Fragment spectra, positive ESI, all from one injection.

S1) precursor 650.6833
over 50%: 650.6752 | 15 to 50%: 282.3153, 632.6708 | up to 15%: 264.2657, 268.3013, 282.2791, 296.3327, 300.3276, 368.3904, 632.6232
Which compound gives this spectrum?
Level 3: related to Cer 42:0;O2, with +CH2 -O (-1.9793 Da). So [M+H]+ of C43H87NO2. The formula is firmer than the structure. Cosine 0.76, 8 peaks. RT = 570 s.
Peak formulas, by exact mass: 268.3013 = C18H38N+; 282.2791 = C18H36NO+; 282.3153 = C19H40N+; 296.3327 = C20H42N+; 300.3276 = C19H42NO+; 368.3904 = C24H50NO+; 632.6708 = C43H86NO+ (H2O lost); 650.6752 = C43H88NO2+ (precursor)

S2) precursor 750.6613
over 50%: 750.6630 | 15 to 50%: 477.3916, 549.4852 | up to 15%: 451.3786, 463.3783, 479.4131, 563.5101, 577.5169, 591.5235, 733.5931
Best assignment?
The ion is C46H88NO6+. Likely class: Glycerolipids. (p = 0.97). RT = 577 s.
Peak formulas, by exact mass: 451.3786 = C28H51O4+; 463.3783 = C29H51O4+; 477.3916 = C30H53O4+; 479.4131 = C30H55O4+; 549.4852 = C35H65O4+; 577.5169 = C37H69O4+ (C9H19NO2 lost); 591.5235 = C37H69NO4+•; 750.6630 = C46H88NO6+ (precursor)

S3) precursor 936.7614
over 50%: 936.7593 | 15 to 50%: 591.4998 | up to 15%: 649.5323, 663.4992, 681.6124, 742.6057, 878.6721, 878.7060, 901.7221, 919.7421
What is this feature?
The ion is C57H103NNaO7+. Another ion of the same compound would help confirm this. (p = 0.91). RT = 556 s.
Peak formulas, by exact mass: 649.5323 = C39H71NO6+•; 663.4992 = C41H68NaO5+; 681.6124 = C44H82NaO3+; 742.6057 = C45H83NaO6+•; 919.7421 = C57H100NaO7+ (NH3 lost); 936.7593 = C57H103NNaO7+ (precursor)

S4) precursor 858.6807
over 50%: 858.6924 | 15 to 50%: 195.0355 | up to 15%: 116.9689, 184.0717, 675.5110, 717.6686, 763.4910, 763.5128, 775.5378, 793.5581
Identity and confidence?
No confident match or formula. RT = 550 s

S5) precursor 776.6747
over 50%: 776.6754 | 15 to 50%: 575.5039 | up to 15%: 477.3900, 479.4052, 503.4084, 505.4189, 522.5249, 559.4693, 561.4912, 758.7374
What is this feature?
The ion is C48H90NO6+. Likely class: Glycerolipids. (p = 0.96). RT = 573 s.
Peak formulas, by exact mass: 503.4084 = C32H55O4+; 522.5249 = C34H68NO2+; 559.4693 = C36H63O4+; 561.4912 = C36H65O4+; 575.5039 = C37H67O4+; 776.6754 = C48H90NO6+ (precursor)

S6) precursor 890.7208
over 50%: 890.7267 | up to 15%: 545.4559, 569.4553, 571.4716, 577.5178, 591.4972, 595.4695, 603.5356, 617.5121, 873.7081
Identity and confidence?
[M+NH4]+ of TG 54:9, C57H92O6 (rule-based lipid annotation). RT = 584 s.
Peak formulas, by exact mass: 545.4559 = C35H61O4+; 569.4553 = C37H61O4+; 571.4716 = C37H63O4+; 577.5178 = C37H69O4+; 591.4972 = C37H67O5+; 595.4695 = C39H63O4+; 603.5356 = C39H71O4+; 617.5121 = C39H69O5+; 890.7267 = C57H96NO6+ (precursor)

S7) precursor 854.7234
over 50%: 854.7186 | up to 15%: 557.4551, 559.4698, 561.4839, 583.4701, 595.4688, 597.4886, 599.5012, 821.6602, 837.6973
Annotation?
triacylglycerol; TG 51:6; C54H92O6; [M+NH4]+. RT = 585 s.
Peak formulas, by exact mass: 557.4551 = C36H61O4+; 559.4698 = C36H63O4+; 583.4701 = C38H63O4+; 595.4688 = C39H63O4+; 597.4886 = C39H65O4+; 599.5012 = C39H67O4+; 837.6973 = C54H93O6+ (NH3 lost); 854.7186 = C54H96NO6+ (precursor)

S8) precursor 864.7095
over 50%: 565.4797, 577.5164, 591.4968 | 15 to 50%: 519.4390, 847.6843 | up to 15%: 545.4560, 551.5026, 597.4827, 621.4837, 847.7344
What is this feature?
Tentative composition C55H94NO6+. RT = 578 s.
Peak formulas, by exact mass: 519.4390 = C33H59O4+; 545.4560 = C35H61O4+; 551.5026 = C35H67O4+; 565.4797 = C35H65O5+; 577.5164 = C37H69O4+; 591.4968 = C37H67O5+; 847.6843 = C55H91O6+ (NH3 lost)

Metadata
Organism or sample type: Homo sapiens
Clinical group: healthy control
Material: fasted plasma
Method: positive mode QTOF
Study: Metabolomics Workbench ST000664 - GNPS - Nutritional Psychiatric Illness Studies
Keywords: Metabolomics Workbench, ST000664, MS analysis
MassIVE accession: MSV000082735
